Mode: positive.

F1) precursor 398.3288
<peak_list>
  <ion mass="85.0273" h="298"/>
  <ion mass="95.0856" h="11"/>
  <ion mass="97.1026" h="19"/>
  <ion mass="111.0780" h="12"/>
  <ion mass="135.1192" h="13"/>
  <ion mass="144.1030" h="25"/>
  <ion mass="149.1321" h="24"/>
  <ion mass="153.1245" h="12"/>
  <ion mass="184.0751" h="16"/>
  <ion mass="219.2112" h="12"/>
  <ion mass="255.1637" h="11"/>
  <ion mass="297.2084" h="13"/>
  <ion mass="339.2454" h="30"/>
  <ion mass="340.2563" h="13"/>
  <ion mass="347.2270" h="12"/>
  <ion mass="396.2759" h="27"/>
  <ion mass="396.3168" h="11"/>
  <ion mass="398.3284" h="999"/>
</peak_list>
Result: Ion formula C23H44NO4+; adduct and structure open. Class: Fatty Acyls. Estimated probability 0.97. RT 7.4 min.
Annotated peaks: 398.3284: C23H44NO4+ (precursor) | 297.2084: C17H29O4+ | 219.2112: C16H27+ | 149.1321: C11H17+ | 144.1030: C7H14NO2+ | 97.1026: C7H13+ | 85.0273: C4H5O2+

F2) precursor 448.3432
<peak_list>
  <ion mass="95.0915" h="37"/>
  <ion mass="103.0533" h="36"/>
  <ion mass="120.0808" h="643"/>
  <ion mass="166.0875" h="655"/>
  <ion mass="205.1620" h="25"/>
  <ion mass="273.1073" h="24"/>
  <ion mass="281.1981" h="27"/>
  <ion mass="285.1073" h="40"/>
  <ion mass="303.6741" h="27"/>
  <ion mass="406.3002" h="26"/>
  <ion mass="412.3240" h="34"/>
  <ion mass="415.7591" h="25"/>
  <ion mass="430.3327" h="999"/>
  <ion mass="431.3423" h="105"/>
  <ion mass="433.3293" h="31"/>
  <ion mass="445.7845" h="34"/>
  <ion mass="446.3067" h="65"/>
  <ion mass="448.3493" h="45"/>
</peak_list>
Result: Ion formula C27H46NO4+; adduct and structure open. Class: Carboxylic acids and derivatives. Estimated probability 1.00. RT 8.7 min.
Annotated peaks: 430.3327: C27H44NO3+ (H2O lost) | 166.0875: C9H12NO2+ | 120.0808: C8H10N+

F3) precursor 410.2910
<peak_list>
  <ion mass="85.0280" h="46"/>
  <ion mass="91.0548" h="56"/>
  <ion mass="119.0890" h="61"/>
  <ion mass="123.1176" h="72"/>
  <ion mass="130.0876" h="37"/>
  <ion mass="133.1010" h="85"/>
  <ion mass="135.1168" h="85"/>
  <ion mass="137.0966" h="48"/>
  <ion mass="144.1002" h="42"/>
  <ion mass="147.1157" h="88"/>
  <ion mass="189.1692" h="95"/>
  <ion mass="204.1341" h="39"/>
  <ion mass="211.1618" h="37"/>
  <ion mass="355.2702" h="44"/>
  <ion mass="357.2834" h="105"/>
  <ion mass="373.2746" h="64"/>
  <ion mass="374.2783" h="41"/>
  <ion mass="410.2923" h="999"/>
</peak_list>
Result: Fragments are those of a acylcarnitine. Mass fits CAR 16:3;O, C23H39NO5, as [M+H]+. RT 6.2 min.
Annotated peaks: 410.2923: C23H40NO5+ (precursor) | 147.1157: C11H15+ | 137.0966: C9H13O+ | 135.1168: C10H15+ | 133.1010: C10H13+ | 130.0876: C6H12NO2+ | 123.1176: C9H15+ | 91.0548: C7H7+ | 85.0280: C4H5O2+

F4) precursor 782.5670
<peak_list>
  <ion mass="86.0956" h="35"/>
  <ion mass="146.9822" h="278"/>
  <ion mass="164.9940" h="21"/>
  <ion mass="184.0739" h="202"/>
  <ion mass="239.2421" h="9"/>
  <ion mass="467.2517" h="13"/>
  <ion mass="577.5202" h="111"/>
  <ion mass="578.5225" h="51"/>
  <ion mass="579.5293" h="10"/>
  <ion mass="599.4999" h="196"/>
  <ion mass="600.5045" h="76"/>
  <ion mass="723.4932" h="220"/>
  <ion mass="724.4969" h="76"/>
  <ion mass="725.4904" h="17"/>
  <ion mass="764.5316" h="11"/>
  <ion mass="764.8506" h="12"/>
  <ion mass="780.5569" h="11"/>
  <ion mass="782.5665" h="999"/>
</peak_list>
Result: [M+Na]+ of PC 34:1, C42H82NO8P. Estimated probability 0.93. RT 14.6 min.
Annotated peaks: 782.5665: C42H82NNaO8P+ (precursor) | 723.4932: C39H73NaO8P+ (C3H9N lost) | 467.2517: C23H41NaO6P+ | 146.9822: C2H5NaO4P+ | 86.0956: C5H12N+

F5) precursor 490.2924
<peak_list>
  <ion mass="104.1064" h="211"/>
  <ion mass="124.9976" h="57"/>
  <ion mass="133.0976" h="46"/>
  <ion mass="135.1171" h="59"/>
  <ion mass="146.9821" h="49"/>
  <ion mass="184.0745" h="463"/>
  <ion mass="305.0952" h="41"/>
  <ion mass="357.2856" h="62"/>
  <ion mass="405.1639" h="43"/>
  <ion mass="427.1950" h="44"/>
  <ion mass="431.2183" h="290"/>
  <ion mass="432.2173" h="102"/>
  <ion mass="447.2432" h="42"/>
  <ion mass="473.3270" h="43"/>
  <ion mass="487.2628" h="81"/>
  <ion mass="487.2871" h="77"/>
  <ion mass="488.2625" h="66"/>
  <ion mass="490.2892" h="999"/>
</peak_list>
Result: Ion formula C22H46NNaO7P+; adduct and structure open. Class: Glycerophospholipids. Estimated probability 0.96. RT 6.8 min.
Annotated peaks: 490.2892: C22H46NNaO7P+ (precursor) | 431.2183: C19H37NaO7P+ (C3H9N lost) | 146.9821: C2H5NaO4P+ | 135.1171: C10H15+ | 104.1064: C5H14NO+

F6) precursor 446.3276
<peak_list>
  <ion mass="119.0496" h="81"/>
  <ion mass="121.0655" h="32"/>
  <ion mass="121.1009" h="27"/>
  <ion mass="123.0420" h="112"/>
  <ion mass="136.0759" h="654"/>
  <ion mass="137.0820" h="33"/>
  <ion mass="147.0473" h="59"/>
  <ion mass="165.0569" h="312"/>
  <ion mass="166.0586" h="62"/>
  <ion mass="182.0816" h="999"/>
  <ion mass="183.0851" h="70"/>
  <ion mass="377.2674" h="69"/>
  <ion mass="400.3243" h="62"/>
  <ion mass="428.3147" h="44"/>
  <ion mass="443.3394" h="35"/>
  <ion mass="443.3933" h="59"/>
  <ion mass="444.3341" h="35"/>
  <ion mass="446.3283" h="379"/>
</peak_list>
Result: Ion formula C27H44NO4+; adduct and structure open. Class: Carboxylic acids and derivatives. Estimated probability 1.00. RT 9.3 min.
Annotated peaks: 446.3283: C27H44NO4+ (precursor) | 428.3147: C27H42NO3+ (H2O lost) | 400.3243: C26H42NO2+ (CH2O2 lost) | 377.2674: C23H37O4+ (C4H7N lost) | 182.0816: C9H12NO3+ | 136.0759: C8H10NO+ | 119.0496: C8H7O+

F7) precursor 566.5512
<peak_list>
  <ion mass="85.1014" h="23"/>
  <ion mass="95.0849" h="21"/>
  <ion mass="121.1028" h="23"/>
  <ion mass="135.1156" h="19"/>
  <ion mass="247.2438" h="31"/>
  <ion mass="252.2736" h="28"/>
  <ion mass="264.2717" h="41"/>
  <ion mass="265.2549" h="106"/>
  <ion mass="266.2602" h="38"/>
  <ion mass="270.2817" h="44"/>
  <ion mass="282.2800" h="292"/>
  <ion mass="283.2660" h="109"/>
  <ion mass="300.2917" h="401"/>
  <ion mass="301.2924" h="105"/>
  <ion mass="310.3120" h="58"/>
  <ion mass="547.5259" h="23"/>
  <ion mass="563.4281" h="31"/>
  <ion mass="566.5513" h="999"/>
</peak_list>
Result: Ion formula C36H72NO3+; adduct and structure open. Estimated probability 1.00. RT 10.6 min.
Annotated peaks: 566.5513: C36H72NO3+ (precursor) | 310.3120: C20H40NO+ | 300.2917: C18H38NO2+ | 282.2800: C18H36NO+ | 265.2549: C18H33O+ | 247.2438: C18H31+ | 135.1156: C10H15+ | 95.0849: C7H11+ | 85.1014: C6H13+

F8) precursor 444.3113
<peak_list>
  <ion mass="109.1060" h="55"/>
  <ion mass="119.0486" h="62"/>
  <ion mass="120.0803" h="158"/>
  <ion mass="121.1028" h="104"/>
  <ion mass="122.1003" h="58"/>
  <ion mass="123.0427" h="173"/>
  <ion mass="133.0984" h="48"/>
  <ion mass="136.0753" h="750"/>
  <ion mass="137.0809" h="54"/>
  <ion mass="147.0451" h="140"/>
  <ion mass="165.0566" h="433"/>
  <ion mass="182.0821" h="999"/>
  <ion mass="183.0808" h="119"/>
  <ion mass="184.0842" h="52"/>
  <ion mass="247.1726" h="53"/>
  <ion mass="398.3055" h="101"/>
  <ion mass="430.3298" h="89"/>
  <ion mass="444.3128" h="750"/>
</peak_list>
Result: Level 3: C27H41NO4 | [M+H]+ | FA 18:2 amide of tyrosine or isomer. (N-acyl amide). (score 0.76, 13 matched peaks). RT 8.8 min.
Annotated peaks: 444.3128: C27H42NO4+ (precursor) | 183.0808: C13H11O+ | 182.0821: C9H12NO3+ | 147.0451: C9H7O2+ | 136.0753: C8H10NO+ | 123.0427: C7H7O2+ | 119.0486: C8H7O+

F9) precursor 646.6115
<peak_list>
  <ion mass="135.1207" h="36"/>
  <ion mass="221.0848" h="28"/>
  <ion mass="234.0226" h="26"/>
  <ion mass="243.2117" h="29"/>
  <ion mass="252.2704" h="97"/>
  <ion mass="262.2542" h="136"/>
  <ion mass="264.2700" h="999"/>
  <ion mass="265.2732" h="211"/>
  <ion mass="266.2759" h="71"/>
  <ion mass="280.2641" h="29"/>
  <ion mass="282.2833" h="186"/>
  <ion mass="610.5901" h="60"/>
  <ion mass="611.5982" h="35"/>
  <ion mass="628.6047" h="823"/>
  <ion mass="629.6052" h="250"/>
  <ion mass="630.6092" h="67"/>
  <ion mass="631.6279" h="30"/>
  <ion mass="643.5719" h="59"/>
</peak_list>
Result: C42H80NO3+; most likely C42H79NO3 as [M+H]+. No structure assigned. Class: Sphingolipids. Estimated probability 0.93. RT 14.3 min.
Annotated peaks: 628.6047: C42H78NO2+ (H2O lost) | 610.5901: C42H76NO+ (2 H2O lost) | 264.2700: C18H34N+ | 262.2542: C18H32N+ | 252.2704: C17H34N+

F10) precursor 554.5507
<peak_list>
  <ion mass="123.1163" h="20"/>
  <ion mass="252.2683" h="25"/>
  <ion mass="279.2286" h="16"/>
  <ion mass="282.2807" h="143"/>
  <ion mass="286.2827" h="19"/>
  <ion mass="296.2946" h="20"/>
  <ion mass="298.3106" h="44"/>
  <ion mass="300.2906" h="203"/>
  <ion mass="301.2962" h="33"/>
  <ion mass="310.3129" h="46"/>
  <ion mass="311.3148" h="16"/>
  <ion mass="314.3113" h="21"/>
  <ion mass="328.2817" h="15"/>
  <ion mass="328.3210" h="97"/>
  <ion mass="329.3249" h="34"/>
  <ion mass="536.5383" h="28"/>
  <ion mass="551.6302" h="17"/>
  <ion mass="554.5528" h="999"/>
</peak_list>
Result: Level 4: C35H71NO3 | [M+H]+. RT 11.8 min.
Annotated peaks: 554.5528: C35H72NO3+ (precursor) | 536.5383: C35H70NO2+ (H2O lost) | 328.3210: C20H42NO2+ | 328.2817: C19H38NO3+ | 310.3129: C20H40NO+ | 300.2906: C18H38NO2+ | 298.3106: C19H40NO+ | 296.2946: C19H38NO+ | 282.2807: C18H36NO+ | 252.2683: C17H34N+ | 123.1163: C9H15+

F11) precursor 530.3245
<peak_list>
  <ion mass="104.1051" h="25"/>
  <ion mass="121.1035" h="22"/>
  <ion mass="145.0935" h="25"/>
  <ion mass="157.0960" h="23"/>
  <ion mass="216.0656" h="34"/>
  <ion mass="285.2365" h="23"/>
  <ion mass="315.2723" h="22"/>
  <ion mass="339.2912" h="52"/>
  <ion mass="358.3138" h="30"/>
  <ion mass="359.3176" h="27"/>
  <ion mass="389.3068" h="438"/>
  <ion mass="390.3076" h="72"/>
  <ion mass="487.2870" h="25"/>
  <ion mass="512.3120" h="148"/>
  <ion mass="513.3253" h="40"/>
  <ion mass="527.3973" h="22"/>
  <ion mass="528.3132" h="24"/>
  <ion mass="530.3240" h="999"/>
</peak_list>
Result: [M+H]+ of LPE 22:4, C27H48NO7P. Estimated probability 0.91. RT 7.9 min.
Annotated peaks: 530.3240: C27H49NO7P+ (precursor) | 512.3120: C27H47NO6P+ (H2O lost) | 389.3068: C25H41O3+ | 359.3176: C21H43O4+ | 339.2912: C21H39O3+ | 216.0656: C12H10NO3+

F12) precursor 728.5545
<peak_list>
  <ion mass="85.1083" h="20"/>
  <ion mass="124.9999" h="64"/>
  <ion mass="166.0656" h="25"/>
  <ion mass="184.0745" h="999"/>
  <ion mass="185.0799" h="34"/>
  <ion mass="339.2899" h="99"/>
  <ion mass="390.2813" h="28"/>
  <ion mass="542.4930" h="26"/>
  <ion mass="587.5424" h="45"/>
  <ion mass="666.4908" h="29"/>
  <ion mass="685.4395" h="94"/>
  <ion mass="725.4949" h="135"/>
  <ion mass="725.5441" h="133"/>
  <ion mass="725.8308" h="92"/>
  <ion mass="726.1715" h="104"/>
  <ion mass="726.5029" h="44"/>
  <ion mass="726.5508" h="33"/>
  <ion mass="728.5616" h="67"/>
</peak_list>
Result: Ion formula C41H79NO7P+; adduct and structure open. Class: Glycerophospholipids. Estimated probability 0.98. RT 13.1 min.
Annotated peaks: 728.5616: C41H79NO7P+ (precursor) | 587.5424: C39H71O3+ | 339.2899: C21H39O3+ | 124.9999: C2H6O4P+

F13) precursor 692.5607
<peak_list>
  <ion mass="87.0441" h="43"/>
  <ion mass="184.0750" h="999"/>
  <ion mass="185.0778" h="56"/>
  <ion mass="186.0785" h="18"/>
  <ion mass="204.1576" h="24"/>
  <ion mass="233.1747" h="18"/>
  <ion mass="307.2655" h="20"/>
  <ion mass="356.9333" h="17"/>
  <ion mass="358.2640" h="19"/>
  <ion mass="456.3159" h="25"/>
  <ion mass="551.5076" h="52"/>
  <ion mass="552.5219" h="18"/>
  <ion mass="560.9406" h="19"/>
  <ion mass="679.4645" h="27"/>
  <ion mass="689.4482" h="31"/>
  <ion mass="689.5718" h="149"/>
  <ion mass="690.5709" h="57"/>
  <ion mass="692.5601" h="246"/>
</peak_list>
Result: ether phosphatidylcholine; PC O-30:0; C38H78NO7P; [M+H]+. Only the total of carbons and double bonds is known. RT 12.2 min.
Annotated peaks: 692.5601: C38H79NO7P+ (precursor) | 551.5076: C35H67O4+ | 87.0441: C4H7O2+

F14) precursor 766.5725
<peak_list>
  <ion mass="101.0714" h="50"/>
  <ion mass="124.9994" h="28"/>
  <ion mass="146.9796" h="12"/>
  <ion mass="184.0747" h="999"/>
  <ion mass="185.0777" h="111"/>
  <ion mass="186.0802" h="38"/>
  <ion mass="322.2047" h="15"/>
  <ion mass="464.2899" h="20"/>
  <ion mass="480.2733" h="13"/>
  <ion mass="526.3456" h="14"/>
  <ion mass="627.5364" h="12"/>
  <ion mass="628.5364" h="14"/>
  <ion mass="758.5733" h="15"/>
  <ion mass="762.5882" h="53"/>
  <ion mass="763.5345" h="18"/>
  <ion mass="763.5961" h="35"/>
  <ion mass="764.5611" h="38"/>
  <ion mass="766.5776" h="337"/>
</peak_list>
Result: Ion formula C44H81NO7P+; adduct and structure open. Class: Glycerophospholipids. Estimated probability 1.00. RT 11.1 min.

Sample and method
Organism: Mus musculus
Instrument: maXis
Genotype: Iga knockout
Extract: ethanol-water (9:1)
Material: feces
Method: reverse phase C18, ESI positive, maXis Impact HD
Antibiotics: none
Health: obese no IgA
Strain: C57Bl/6
Treatment: high-fat diet
Time: 11 months
Dataset: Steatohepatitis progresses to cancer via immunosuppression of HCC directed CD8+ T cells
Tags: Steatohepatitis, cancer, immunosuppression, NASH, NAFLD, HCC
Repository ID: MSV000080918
